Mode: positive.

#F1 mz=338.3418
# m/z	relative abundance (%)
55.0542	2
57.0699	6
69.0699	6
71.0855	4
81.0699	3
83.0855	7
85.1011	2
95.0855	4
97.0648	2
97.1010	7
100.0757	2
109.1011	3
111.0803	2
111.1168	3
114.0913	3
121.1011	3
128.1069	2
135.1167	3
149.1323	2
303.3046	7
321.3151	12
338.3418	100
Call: Composition C22H44NO+; not identified further. Class: Fatty Acyls. Possibly formed in the source.
Assigned peaks: 55.0542 = C4H7+; 57.0699 = C4H9+; 69.0699 = C5H9+; 71.0855 = C5H11+; 81.0699 = C6H9+; 83.0855 = C6H11+; 85.1011 = C6H13+; 95.0855 = C7H11+; 97.0648 = C6H9O+; 97.1010 = C7H13+; 100.0757 = C5H10NO+; 109.1011 = C8H13+; 111.0803 = C7H11O+; 111.1168 = C8H15+; 114.0913 = C6H12NO+; 121.1011 = C9H13+; 128.1069 = C7H14NO+; 135.1167 = C10H15+; 149.1323 = C11H17+; 303.3046 = C22H39+ (H2O + NH3 lost); 321.3151 = C22H41O+ (NH3 lost); 338.3418 = C22H44NO+ precursor

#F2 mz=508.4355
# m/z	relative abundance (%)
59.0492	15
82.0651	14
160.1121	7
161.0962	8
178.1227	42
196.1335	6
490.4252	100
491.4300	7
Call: Precursor ion composition C31H58NO4+; no structure assigned.
Assigned peaks: 59.0492 = C3H7O+; 82.0651 = C5H8N+; 160.1121 = C11H14N+; 161.0962 = C11H13O+; 178.1227 = C11H16NO+; 196.1335 = C11H18NO2+; 490.4252 = C31H56NO3+ (H2O lost)

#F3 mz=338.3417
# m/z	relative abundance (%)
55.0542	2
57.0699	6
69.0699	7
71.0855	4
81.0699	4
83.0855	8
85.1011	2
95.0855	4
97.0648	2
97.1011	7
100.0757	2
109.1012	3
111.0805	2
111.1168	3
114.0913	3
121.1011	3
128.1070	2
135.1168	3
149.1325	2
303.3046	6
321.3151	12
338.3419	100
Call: Composition C22H44NO+; not identified further. Class: Fatty Acyls. Possibly formed in the source.
Assigned peaks: 55.0542 = C4H7+; 57.0699 = C4H9+; 69.0699 = C5H9+; 71.0855 = C5H11+; 81.0699 = C6H9+; 83.0855 = C6H11+; 85.1011 = C6H13+; 95.0855 = C7H11+; 97.0648 = C6H9O+; 97.1011 = C7H13+; 100.0757 = C5H10NO+; 109.1012 = C8H13+; 111.0805 = C7H11O+; 111.1168 = C8H15+; 114.0913 = C6H12NO+; 121.1011 = C9H13+; 128.1070 = C7H14NO+; 135.1168 = C10H15+; 149.1325 = C11H17+; 303.3046 = C22H39+ (H2O + NH3 lost); 321.3151 = C22H41O+ (NH3 lost); 338.3419 = C22H44NO+ precursor

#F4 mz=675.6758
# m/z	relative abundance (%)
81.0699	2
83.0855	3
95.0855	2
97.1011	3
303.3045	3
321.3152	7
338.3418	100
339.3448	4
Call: Composition C44H87N2O2+; not identified further.
Assigned peaks: 321.3152 = C22H41O+; 338.3418 = C22H44NO+

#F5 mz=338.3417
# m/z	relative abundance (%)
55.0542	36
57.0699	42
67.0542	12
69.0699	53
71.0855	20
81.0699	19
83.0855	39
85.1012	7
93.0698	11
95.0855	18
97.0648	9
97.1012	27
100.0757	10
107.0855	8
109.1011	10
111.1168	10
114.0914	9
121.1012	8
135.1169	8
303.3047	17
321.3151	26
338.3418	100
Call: C22H43NO, seen as [M+H]+: FA 22:1 amide. Double-bond position and branching are not determined.
Assigned peaks: 55.0542 = C4H7+; 57.0699 = C4H9+; 67.0542 = C5H7+; 69.0699 = C5H9+; 71.0855 = C5H11+; 81.0699 = C6H9+; 83.0855 = C6H11+; 85.1012 = C6H13+; 93.0698 = C7H9+; 95.0855 = C7H11+; 97.0648 = C6H9O+; 97.1012 = C7H13+; 100.0757 = C5H10NO+; 107.0855 = C8H11+; 109.1011 = C8H13+; 111.1168 = C8H15+; 114.0914 = C6H12NO+; 121.1012 = C9H13+; 135.1169 = C10H15+; 303.3047 = C22H39+ (H2O + NH3 lost); 321.3151 = C22H41O+ (NH3 lost); 338.3418 = C22H44NO+ precursor

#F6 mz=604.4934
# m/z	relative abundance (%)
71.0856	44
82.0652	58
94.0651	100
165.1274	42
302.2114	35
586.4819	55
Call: Tentative composition C37H66NO5+.
Assigned peaks: 71.0856 = C5H11+; 82.0652 = C5H8N+; 94.0651 = C6H8N+; 165.1274 = C11H17O+; 302.2114 = C19H28NO2+; 586.4819 = C37H64NO4+ (H2O lost)

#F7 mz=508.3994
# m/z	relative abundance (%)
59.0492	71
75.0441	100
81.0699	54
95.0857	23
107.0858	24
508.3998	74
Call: The ion is best explained as C30H54NO5+.
Assigned peaks: 59.0492 = C3H7O+; 75.0441 = C3H7O2+; 81.0699 = C6H9+; 95.0857 = C7H11+; 107.0858 = C8H11+; 508.3998 = C30H54NO5+ precursor

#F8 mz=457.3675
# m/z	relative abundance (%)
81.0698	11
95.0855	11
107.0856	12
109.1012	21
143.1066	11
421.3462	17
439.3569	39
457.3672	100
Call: Composition C30H49O3+; not identified further.
Assigned peaks: 81.0698 = C6H9+; 95.0855 = C7H11+; 107.0856 = C8H11+; 109.1012 = C8H13+; 143.1066 = C8H15O2+; 421.3462 = C30H45O+ (2 H2O lost); 439.3569 = C30H47O2+ (H2O lost); 457.3672 = C30H49O3+ precursor

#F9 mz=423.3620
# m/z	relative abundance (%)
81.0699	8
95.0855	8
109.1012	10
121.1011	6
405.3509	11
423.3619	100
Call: Composition C30H47O+; not identified further.
Assigned peaks: 81.0699 = C6H9+; 95.0855 = C7H11+; 109.1012 = C8H13+; 121.1011 = C9H13+; 405.3509 = C30H45+ (H2O lost); 423.3619 = C30H47O+ precursor

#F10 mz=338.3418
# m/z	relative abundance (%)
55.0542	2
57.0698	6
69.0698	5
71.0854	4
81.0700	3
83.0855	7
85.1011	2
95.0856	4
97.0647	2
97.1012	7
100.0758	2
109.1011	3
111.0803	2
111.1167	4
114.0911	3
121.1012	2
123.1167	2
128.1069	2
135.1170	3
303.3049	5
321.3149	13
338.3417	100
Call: Composition C22H44NO+; not identified further. Class: Fatty Acyls. Possibly formed in the source.
Assigned peaks: 55.0542 = C4H7+; 57.0698 = C4H9+; 69.0698 = C5H9+; 71.0854 = C5H11+; 81.0700 = C6H9+; 83.0855 = C6H11+; 85.1011 = C6H13+; 95.0856 = C7H11+; 97.0647 = C6H9O+; 97.1012 = C7H13+; 100.0758 = C5H10NO+; 109.1011 = C8H13+; 111.0803 = C7H11O+; 111.1167 = C8H15+; 114.0911 = C6H12NO+; 121.1012 = C9H13+; 123.1167 = C9H15+; 128.1069 = C7H14NO+; 135.1170 = C10H15+; 303.3049 = C22H39+ (H2O + NH3 lost); 321.3149 = C22H41O+ (NH3 lost); 338.3417 = C22H44NO+ precursor

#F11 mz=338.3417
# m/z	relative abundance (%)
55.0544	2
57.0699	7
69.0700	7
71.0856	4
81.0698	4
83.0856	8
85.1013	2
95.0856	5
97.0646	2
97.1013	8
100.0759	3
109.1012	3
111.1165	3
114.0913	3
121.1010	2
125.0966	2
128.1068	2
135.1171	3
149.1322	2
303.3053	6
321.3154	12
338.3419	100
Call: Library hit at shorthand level: FA 22:1 amide | C22H43NO | [M+H]+.
Assigned peaks: 55.0544 = C4H7+; 57.0699 = C4H9+; 69.0700 = C5H9+; 71.0856 = C5H11+; 81.0698 = C6H9+; 83.0856 = C6H11+; 85.1013 = C6H13+; 95.0856 = C7H11+; 97.0646 = C6H9O+; 97.1013 = C7H13+; 100.0759 = C5H10NO+; 109.1012 = C8H13+; 111.1165 = C8H15+; 114.0913 = C6H12NO+; 121.1010 = C9H13+; 125.0966 = C8H13O+; 128.1068 = C7H14NO+; 135.1171 = C10H15+; 149.1322 = C11H17+; 303.3053 = C22H39+ (H2O + NH3 lost); 321.3154 = C22H41O+ (NH3 lost); 338.3419 = C22H44NO+ precursor

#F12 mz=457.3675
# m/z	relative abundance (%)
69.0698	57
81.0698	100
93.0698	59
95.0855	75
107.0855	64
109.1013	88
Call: Composition C30H49O3+; not identified further.
Assigned peaks: 69.0698 = C5H9+; 81.0698 = C6H9+; 93.0698 = C7H9+; 95.0855 = C7H11+; 107.0855 = C8H11+; 109.1013 = C8H13+

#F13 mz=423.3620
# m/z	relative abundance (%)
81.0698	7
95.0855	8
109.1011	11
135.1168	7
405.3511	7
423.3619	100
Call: Composition C30H47O+; not identified further.
Assigned peaks: 81.0698 = C6H9+; 95.0855 = C7H11+; 109.1011 = C8H13+; 135.1168 = C10H15+; 405.3511 = C30H45+ (H2O lost); 423.3619 = C30H47O+ precursor

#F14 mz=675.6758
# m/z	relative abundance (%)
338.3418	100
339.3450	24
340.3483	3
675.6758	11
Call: Composition C44H87N2O2+; not identified further.
Assigned peaks: 338.3418 = C22H44NO+; 675.6758 = C44H87N2O2+ precursor

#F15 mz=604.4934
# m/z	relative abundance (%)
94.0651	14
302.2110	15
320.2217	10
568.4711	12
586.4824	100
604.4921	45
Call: Tentative composition C37H66NO5+.
Assigned peaks: 94.0651 = C6H8N+; 302.2110 = C19H28NO2+; 320.2217 = C19H30NO3+; 568.4711 = C37H62NO3+ (2 H2O lost); 586.4824 = C37H64NO4+ (H2O lost); 604.4921 = C37H66NO5+ precursor

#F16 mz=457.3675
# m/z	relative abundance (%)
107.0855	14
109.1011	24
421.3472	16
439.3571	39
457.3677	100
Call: Composition C30H49O3+; not identified further.
Ranked candidates for C30H48O3 [M+H]+: Lucidadiol, CC(=CCCC(C)C1CCC2(C)C3=C(CCC12C)C1(C)CCC(O)C(C)(C)C1CC3=O)CO: 0.10; CC(C)=CCCC(C)(O)C1CCC2(C)C3CC=C4C(CCC(O)C4(C)C)C3(C)C(=O)CC12C: 0.06; none of these: 0.84
Assigned peaks: 107.0855 = C8H11+; 109.1011 = C8H13+; 421.3472 = C30H45O+ (2 H2O lost); 439.3571 = C30H47O2+ (H2O lost); 457.3677 = C30H49O3+ precursor

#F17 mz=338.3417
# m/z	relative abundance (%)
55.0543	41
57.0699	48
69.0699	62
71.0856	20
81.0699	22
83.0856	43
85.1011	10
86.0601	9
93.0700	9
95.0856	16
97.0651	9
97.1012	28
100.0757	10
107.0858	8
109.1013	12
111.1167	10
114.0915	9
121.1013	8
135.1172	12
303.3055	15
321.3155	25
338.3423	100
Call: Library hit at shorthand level: FA 22:1 amide | C22H43NO | [M+H]+. Double-bond position and branching are not determined.
Assigned peaks: 55.0543 = C4H7+; 57.0699 = C4H9+; 69.0699 = C5H9+; 71.0856 = C5H11+; 81.0699 = C6H9+; 83.0856 = C6H11+; 85.1011 = C6H13+; 86.0601 = C4H8NO+; 93.0700 = C7H9+; 95.0856 = C7H11+; 97.0651 = C6H9O+; 97.1012 = C7H13+; 100.0757 = C5H10NO+; 107.0858 = C8H11+; 109.1013 = C8H13+; 111.1167 = C8H15+; 114.0915 = C6H12NO+; 121.1013 = C9H13+; 135.1172 = C10H15+; 303.3055 = C22H39+ (H2O + NH3 lost); 321.3155 = C22H41O+ (NH3 lost); 338.3423 = C22H44NO+ precursor

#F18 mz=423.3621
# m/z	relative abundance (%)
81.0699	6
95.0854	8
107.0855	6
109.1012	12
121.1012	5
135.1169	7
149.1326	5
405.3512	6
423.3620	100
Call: Composition C30H47O+; not identified further.
Assigned peaks: 81.0699 = C6H9+; 95.0854 = C7H11+; 107.0855 = C8H11+; 109.1012 = C8H13+; 121.1012 = C9H13+; 135.1169 = C10H15+; 149.1326 = C11H17+; 405.3512 = C30H45+ (H2O lost); 423.3620 = C30H47O+ precursor

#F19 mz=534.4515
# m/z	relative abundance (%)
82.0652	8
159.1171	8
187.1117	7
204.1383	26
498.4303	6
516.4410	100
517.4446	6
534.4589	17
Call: Tentative composition C33H60NO4+.
Assigned peaks: 82.0652 = C5H8N+; 159.1171 = C12H15+; 187.1117 = C13H15O+; 204.1383 = C13H18NO+; 498.4303 = C33H56NO2+ (2 H2O lost); 516.4410 = C33H58NO3+ (H2O lost)

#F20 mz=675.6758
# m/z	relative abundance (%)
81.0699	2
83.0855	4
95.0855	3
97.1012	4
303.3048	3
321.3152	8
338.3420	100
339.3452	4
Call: Composition C44H87N2O2+; not identified further.
Assigned peaks: 97.1012 = C7H13+; 321.3152 = C22H41O+; 338.3420 = C22H44NO+
